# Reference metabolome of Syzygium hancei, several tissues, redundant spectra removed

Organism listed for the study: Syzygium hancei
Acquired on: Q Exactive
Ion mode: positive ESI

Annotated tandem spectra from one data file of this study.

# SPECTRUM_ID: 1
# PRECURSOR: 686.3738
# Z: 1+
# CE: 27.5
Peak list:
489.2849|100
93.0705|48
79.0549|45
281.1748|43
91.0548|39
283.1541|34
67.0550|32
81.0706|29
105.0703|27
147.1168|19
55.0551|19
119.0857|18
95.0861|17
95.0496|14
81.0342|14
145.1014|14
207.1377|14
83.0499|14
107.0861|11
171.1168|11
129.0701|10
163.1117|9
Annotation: C34H56NO13+; most likely C34H52O13 as [M+NH4]+. No structure assigned. Estimated probability 0.91.
Fragment ions: 489.2849 C28H41O7+ | 283.1541 C15H23O5+ | 281.1748 C16H25O4+ | 207.1377 C13H19O2+ | 171.1168 C13H15+ | 163.1117 C11H15O+ | 147.1168 C11H15+ | 145.1014 C11H13+ | 129.0701 C10H9+ | 119.0857 C9H11+ | 107.0861 C8H11+ | 105.0703 C8H9+ | 95.0861 C7H11+ | 95.0496 C6H7O+ | 93.0705 C7H9+ | 91.0548 C7H7+ | 83.0499 C5H7O+ | 81.0706 C6H9+ | 81.0342 C5H5O+ | 79.0549 C6H7+ | 67.0550 C5H7+ | 55.0551 C4H7+

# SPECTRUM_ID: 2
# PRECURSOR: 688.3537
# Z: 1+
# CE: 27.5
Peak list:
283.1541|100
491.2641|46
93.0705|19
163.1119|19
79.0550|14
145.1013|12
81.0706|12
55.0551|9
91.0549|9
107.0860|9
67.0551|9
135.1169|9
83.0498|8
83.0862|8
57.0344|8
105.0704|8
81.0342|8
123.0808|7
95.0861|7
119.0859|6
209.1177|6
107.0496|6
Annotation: C33H54NO14+; most likely C33H50O14 as [M+NH4]+. No structure assigned. Estimated probability 0.94.
Fragment ions: 491.2641 C27H39O8+ | 283.1541 C15H23O5+ | 209.1177 C12H17O3+ | 163.1119 C11H15O+ | 145.1013 C11H13+ | 135.1169 C10H15+ | 123.0808 C8H11O+ | 119.0859 C9H11+ | 107.0860 C8H11+ | 107.0496 C7H7O+ | 105.0704 C8H9+ | 95.0861 C7H11+ | 93.0705 C7H9+ | 91.0549 C7H7+ | 83.0862 C6H11+ | 83.0498 C5H7O+ | 81.0706 C6H9+ | 81.0342 C5H5O+ | 79.0550 C6H7+ | 67.0551 C5H7+ | 57.0344 C3H5O+ | 55.0551 C4H7+

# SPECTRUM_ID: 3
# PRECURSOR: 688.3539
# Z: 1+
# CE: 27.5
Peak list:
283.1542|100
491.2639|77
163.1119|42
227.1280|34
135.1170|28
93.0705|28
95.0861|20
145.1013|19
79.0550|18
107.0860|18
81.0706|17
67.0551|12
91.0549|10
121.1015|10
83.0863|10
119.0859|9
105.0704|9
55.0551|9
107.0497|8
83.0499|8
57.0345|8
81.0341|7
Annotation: C33H54NO14+; most likely C33H50O14 as [M+NH4]+. No structure assigned. Estimated probability 0.94.
Fragment ions: 491.2639 C27H39O8+ | 283.1542 C15H23O5+ | 227.1280 C12H19O4+ | 163.1119 C11H15O+ | 145.1013 C11H13+ | 135.1170 C10H15+ | 121.1015 C9H13+ | 119.0859 C9H11+ | 107.0860 C8H11+ | 107.0497 C7H7O+ | 105.0704 C8H9+ | 95.0861 C7H11+ | 93.0705 C7H9+ | 91.0549 C7H7+ | 83.0863 C6H11+ | 83.0499 C5H7O+ | 81.0706 C6H9+ | 81.0341 C5H5O+ | 79.0550 C6H7+ | 67.0551 C5H7+ | 57.0345 C3H5O+ | 55.0551 C4H7+

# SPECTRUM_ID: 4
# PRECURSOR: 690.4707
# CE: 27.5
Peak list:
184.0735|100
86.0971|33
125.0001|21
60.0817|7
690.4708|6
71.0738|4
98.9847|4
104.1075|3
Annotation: No annotation.

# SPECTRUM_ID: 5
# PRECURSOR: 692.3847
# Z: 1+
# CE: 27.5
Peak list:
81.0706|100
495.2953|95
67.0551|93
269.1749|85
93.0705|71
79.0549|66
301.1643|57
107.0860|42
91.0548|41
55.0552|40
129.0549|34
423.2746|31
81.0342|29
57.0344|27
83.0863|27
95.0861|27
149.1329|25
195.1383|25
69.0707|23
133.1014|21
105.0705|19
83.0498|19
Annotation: C33H58NO14+; most likely C33H54O14 as [M+NH4]+. No structure assigned. Estimated probability 0.94.
Fragment ions: 495.2953 C27H43O8+ | 423.2746 C24H39O6+ | 301.1643 C15H25O6+ | 269.1749 C15H25O4+ | 195.1383 C12H19O2+ | 149.1329 C11H17+ | 133.1014 C10H13+ | 129.0549 C6H9O3+ | 107.0860 C8H11+ | 105.0705 C8H9+ | 95.0861 C7H11+ | 93.0705 C7H9+ | 91.0548 C7H7+ | 83.0863 C6H11+ | 83.0498 C5H7O+ | 81.0706 C6H9+ | 81.0342 C5H5O+ | 79.0549 C6H7+ | 69.0707 C5H9+ | 67.0551 C5H7+ | 57.0344 C3H5O+ | 55.0552 C4H7+

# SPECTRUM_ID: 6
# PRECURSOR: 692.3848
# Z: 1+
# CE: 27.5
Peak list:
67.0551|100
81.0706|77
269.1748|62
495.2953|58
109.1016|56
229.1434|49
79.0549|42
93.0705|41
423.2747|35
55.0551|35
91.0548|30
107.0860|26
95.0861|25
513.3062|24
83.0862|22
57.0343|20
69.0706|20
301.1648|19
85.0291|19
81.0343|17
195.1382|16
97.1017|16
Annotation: C33H58NO14+; most likely C33H54O14 as [M+NH4]+. No structure assigned. Estimated probability 0.95.
Fragment ions: 513.3062 C27H45O9+ | 495.2953 C27H43O8+ | 423.2747 C24H39O6+ | 301.1648 C15H25O6+ | 269.1748 C15H25O4+ | 229.1434 C12H21O4+ | 195.1382 C12H19O2+ | 109.1016 C8H13+ | 107.0860 C8H11+ | 97.1017 C7H13+ | 95.0861 C7H11+ | 93.0705 C7H9+ | 91.0548 C7H7+ | 85.0291 C4H5O2+ | 83.0862 C6H11+ | 81.0706 C6H9+ | 81.0343 C5H5O+ | 79.0549 C6H7+ | 69.0706 C5H9+ | 67.0551 C5H7+ | 57.0343 C3H5O+ | 55.0551 C4H7+

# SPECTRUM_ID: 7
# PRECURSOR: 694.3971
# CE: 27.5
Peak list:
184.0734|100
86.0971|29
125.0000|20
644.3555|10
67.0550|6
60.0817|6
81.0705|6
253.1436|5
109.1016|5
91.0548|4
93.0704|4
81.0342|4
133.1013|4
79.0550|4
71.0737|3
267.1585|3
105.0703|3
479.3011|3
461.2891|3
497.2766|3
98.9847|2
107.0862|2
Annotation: Not annotated.

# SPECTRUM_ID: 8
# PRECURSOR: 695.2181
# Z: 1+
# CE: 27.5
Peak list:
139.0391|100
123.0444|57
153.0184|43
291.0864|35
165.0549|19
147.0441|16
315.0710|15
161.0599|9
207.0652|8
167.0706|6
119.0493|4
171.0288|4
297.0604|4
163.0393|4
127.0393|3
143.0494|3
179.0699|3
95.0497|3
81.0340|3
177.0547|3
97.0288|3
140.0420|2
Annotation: Best ion formula, uncertain: C32H39O17+. Estimated probability 0.79.
Fragment ions: 315.0710 C13H15O9+ | 291.0864 C15H15O6+ | 207.0652 C11H11O4+ | 171.0288 C7H7O5+ | 167.0706 C9H11O3+ | 165.0549 C9H9O3+ | 161.0599 C10H9O2+ | 153.0184 C7H5O4+ | 147.0441 C9H7O2+ | 139.0391 C7H7O3+ | 123.0444 C7H7O2+ | 119.0493 C8H7O+

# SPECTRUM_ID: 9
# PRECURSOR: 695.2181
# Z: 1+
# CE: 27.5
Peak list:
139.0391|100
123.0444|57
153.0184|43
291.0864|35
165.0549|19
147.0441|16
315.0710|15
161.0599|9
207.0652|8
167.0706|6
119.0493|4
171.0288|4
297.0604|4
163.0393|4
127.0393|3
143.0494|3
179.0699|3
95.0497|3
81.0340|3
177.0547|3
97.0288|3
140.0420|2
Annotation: Best ion formula, uncertain: C32H39O17+. Estimated probability 0.79.
Fragment ions: 315.0710 C13H15O9+ | 291.0864 C15H15O6+ | 207.0652 C11H11O4+ | 171.0288 C7H7O5+ | 167.0706 C9H11O3+ | 165.0549 C9H9O3+ | 161.0599 C10H9O2+ | 153.0184 C7H5O4+ | 147.0441 C9H7O2+ | 139.0391 C7H7O3+ | 123.0444 C7H7O2+ | 119.0493 C8H7O+

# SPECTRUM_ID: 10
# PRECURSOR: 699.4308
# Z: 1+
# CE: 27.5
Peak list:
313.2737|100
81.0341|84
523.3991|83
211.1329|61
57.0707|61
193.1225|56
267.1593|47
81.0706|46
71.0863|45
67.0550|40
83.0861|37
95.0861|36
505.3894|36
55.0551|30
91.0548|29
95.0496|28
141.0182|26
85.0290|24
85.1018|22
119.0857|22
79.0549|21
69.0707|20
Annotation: The ion is C37H63O12+. Estimated probability 0.93.
Fragment ions: 523.3991 C31H55O6+ | 505.3894 C31H53O5+ | 313.2737 C19H37O3+ | 267.1593 C15H23O4+ | 211.1329 C12H19O3+ | 193.1225 C12H17O2+ | 141.0182 C6H5O4+ | 119.0857 C9H11+ | 95.0861 C7H11+ | 95.0496 C6H7O+ | 91.0548 C7H7+ | 85.1018 C6H13+ | 85.0290 C4H5O2+ | 83.0861 C6H11+ | 81.0706 C6H9+ | 81.0341 C5H5O+ | 79.0549 C6H7+ | 71.0863 C5H11+ | 69.0707 C5H9+ | 67.0550 C5H7+ | 57.0707 C4H9+ | 55.0551 C4H7+

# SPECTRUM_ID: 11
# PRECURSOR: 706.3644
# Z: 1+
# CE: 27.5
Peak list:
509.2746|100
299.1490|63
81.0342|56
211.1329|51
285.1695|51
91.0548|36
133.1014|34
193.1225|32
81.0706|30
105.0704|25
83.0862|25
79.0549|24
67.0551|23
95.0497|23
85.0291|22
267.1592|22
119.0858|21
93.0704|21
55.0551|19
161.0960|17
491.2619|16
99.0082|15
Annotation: C33H56NO15+; most likely C33H52O15 as [M+NH4]+. No structure assigned. Estimated probability 0.98.
Fragment ions: 509.2746 C27H41O9+ | 299.1490 C15H23O6+ | 285.1695 C15H25O5+ | 267.1592 C15H23O4+ | 211.1329 C12H19O3+ | 193.1225 C12H17O2+ | 161.0960 C11H13O+ | 133.1014 C10H13+ | 119.0858 C9H11+ | 105.0704 C8H9+ | 99.0082 C4H3O3+ | 95.0497 C6H7O+ | 93.0704 C7H9+ | 91.0548 C7H7+ | 85.0291 C4H5O2+ | 83.0862 C6H11+ | 81.0706 C6H9+ | 81.0342 C5H5O+ | 79.0549 C6H7+ | 67.0551 C5H7+ | 55.0551 C4H7+

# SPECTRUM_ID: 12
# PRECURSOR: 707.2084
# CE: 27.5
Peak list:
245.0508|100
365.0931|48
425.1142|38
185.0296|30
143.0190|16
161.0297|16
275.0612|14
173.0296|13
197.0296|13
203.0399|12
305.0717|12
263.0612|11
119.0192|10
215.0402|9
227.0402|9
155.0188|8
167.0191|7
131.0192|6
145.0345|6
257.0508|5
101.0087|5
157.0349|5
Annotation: No confident match or formula.

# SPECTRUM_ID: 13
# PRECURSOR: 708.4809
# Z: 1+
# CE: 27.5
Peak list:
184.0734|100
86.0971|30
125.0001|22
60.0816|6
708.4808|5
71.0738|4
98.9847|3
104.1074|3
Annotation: The ion is C36H71NO10P+. Likely class: Glycerophospholipids. Estimated probability 0.97.
Fragment ions: 708.4808 C36H71NO10P+ precursor | 184.0734 C5H15NO4P+ | 125.0001 C2H6O4P+ | 86.0971 C5H12N+ | 60.0816 C3H10N+

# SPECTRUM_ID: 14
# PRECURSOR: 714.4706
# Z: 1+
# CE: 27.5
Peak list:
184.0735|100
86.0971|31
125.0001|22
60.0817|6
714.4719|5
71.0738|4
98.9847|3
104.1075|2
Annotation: The ion is C38H69NO9P+. Likely class: Glycerophospholipids. Estimated probability 0.90.
Fragment ions: 714.4719 C38H69NO9P+ precursor | 184.0735 C5H15NO4P+ | 125.0001 C2H6O4P+ | 86.0971 C5H12N+ | 60.0817 C3H10N+

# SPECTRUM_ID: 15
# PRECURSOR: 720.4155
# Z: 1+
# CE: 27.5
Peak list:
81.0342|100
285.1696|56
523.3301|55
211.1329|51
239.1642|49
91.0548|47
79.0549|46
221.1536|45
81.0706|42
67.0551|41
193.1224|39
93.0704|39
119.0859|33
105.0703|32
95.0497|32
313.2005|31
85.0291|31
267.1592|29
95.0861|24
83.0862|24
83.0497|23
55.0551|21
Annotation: The ion is C35H62NO14+. Estimated probability 0.95.
Fragment ions: 523.3301 C32H45NO5+• | 285.1696 C15H25O5+ | 267.1592 C15H23O4+ | 239.1642 C14H23O3+ | 221.1536 C14H21O2+ | 211.1329 C12H19O3+ | 193.1224 C12H17O2+ | 119.0859 C9H11+ | 105.0703 C8H9+ | 95.0861 C7H11+ | 95.0497 C6H7O+ | 93.0704 C7H9+ | 91.0548 C7H7+ | 85.0291 C4H5O2+ | 83.0862 C6H11+ | 83.0497 C5H7O+ | 81.0706 C6H9+ | 81.0342 C5H5O+ | 79.0549 C6H7+ | 67.0551 C5H7+ | 55.0551 C4H7+

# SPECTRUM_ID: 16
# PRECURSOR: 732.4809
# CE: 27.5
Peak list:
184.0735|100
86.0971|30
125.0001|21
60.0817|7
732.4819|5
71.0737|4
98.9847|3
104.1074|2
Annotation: No confident match or formula.

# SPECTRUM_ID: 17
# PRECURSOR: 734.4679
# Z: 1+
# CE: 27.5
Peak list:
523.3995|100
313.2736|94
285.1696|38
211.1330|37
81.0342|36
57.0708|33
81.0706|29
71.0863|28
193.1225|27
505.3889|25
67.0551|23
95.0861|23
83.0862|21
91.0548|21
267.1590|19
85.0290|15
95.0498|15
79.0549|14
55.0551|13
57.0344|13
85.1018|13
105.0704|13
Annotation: C37H68NO13+; most likely C37H64O13 as [M+NH4]+. No structure assigned. Estimated probability 0.96.
Ranked candidates for C37H64O13 [M+NH4]+: CCCCCCCCCCCCCCCC(=O)OCC(COC1OC(C(=O)O)C(O)C(O)C1O)OC(=O)CCCCCCCC(O)C=CC=O (in silico): 0.11 | something else: 0.89
Fragment ions: 523.3995 C31H55O6+ | 505.3889 C31H53O5+ | 313.2736 C19H37O3+ | 285.1696 C15H25O5+ | 267.1590 C15H23O4+ | 211.1330 C12H19O3+ | 193.1225 C12H17O2+ | 105.0704 C8H9+ | 95.0861 C7H11+ | 95.0498 C6H7O+ | 91.0548 C7H7+ | 85.1018 C6H13+ | 85.0290 C4H5O2+ | 83.0862 C6H11+ | 81.0706 C6H9+ | 81.0342 C5H5O+ | 79.0549 C6H7+ | 71.0863 C5H11+ | 67.0551 C5H7+ | 57.0708 C4H9+ | 57.0344 C3H5O+ | 55.0551 C4H7+

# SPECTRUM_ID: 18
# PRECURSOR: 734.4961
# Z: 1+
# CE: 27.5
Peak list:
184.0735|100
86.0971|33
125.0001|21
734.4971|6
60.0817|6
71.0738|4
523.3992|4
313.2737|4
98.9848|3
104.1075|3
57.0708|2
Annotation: C38H73NO10P+; most likely C38H72NO10P as [M+H]+. No structure assigned. Likely class: Glycerophospholipids. Estimated probability 0.92.
Fragment ions: 734.4971 C38H73NO10P+ precursor | 184.0735 C5H15NO4P+ | 125.0001 C2H6O4P+ | 86.0971 C5H12N+ | 60.0817 C3H10N+

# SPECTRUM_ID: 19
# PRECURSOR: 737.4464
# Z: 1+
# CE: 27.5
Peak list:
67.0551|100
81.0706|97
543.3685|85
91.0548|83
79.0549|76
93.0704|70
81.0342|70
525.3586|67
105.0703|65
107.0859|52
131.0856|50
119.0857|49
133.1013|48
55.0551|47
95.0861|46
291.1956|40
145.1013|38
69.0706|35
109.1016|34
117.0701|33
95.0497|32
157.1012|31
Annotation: The ion is C40H65O12+. Estimated probability 0.95.
Fragment ions: 543.3685 C33H51O6+ | 525.3586 C33H49O5+ | 291.1956 C18H27O3+ | 157.1012 C12H13+ | 145.1013 C11H13+ | 133.1013 C10H13+ | 131.0856 C10H11+ | 119.0857 C9H11+ | 117.0701 C9H9+ | 109.1016 C8H13+ | 107.0859 C8H11+ | 105.0703 C8H9+ | 95.0861 C7H11+ | 95.0497 C6H7O+ | 93.0704 C7H9+ | 91.0548 C7H7+ | 81.0706 C6H9+ | 81.0342 C5H5O+ | 79.0549 C6H7+ | 69.0706 C5H9+ | 67.0551 C5H7+ | 55.0551 C4H7+

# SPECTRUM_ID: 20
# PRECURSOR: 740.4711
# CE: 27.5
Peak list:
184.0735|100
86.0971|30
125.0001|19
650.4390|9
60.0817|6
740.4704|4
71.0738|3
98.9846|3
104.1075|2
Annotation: No confident match or formula.

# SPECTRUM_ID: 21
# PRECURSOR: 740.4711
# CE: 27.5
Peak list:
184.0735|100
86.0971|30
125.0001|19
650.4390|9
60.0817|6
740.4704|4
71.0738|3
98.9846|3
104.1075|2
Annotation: No confident match or formula.

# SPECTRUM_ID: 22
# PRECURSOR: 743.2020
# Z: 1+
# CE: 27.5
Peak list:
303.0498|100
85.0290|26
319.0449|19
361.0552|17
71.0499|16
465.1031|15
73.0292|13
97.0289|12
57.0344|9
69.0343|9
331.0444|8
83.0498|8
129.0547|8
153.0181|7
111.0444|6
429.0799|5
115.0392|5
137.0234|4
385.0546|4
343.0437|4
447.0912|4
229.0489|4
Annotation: The ion is C32H39O20+. Likely class: Flavonoids. Estimated probability 1.00.
Fragment ions: 465.1031 C21H21O12+ | 361.0552 C17H13O9+ | 319.0449 C15H11O8+ | 303.0498 C15H11O7+ | 153.0181 C7H5O4+ | 137.0234 C7H5O3+ | 129.0547 C6H9O3+ | 115.0392 C5H7O3+ | 111.0444 C6H7O2+ | 97.0289 C5H5O2+ | 85.0290 C4H5O2+ | 83.0498 C5H7O+ | 73.0292 C3H5O2+ | 71.0499 C4H7O+ | 69.0343 C4H5O+ | 57.0344 C3H5O+

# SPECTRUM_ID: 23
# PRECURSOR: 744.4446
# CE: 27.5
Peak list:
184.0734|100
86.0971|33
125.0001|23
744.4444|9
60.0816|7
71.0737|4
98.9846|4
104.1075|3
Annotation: No annotation.

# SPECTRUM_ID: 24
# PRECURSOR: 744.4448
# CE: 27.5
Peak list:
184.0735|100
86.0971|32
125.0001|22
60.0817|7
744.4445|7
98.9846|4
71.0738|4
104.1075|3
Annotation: No confident match or formula.

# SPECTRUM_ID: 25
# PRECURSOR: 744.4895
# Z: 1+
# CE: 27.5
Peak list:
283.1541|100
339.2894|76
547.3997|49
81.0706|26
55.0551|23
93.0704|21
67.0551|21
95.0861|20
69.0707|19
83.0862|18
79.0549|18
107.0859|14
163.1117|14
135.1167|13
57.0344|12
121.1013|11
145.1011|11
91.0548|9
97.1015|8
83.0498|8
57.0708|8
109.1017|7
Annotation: C39H70NO12+; most likely C39H66O12 as [M+NH4]+. No structure assigned. Estimated probability 0.93.
Fragment ions: 547.3997 C33H55O6+ | 339.2894 C21H39O3+ | 283.1541 C15H23O5+ | 163.1117 C11H15O+ | 145.1011 C11H13+ | 135.1167 C10H15+ | 121.1013 C9H13+ | 109.1017 C8H13+ | 107.0859 C8H11+ | 97.1015 C7H13+ | 95.0861 C7H11+ | 93.0704 C7H9+ | 91.0548 C7H7+ | 83.0862 C6H11+ | 83.0498 C5H7O+ | 81.0706 C6H9+ | 79.0549 C6H7+ | 69.0707 C5H9+ | 67.0551 C5H7+ | 57.0708 C4H9+ | 57.0344 C3H5O+ | 55.0551 C4H7+
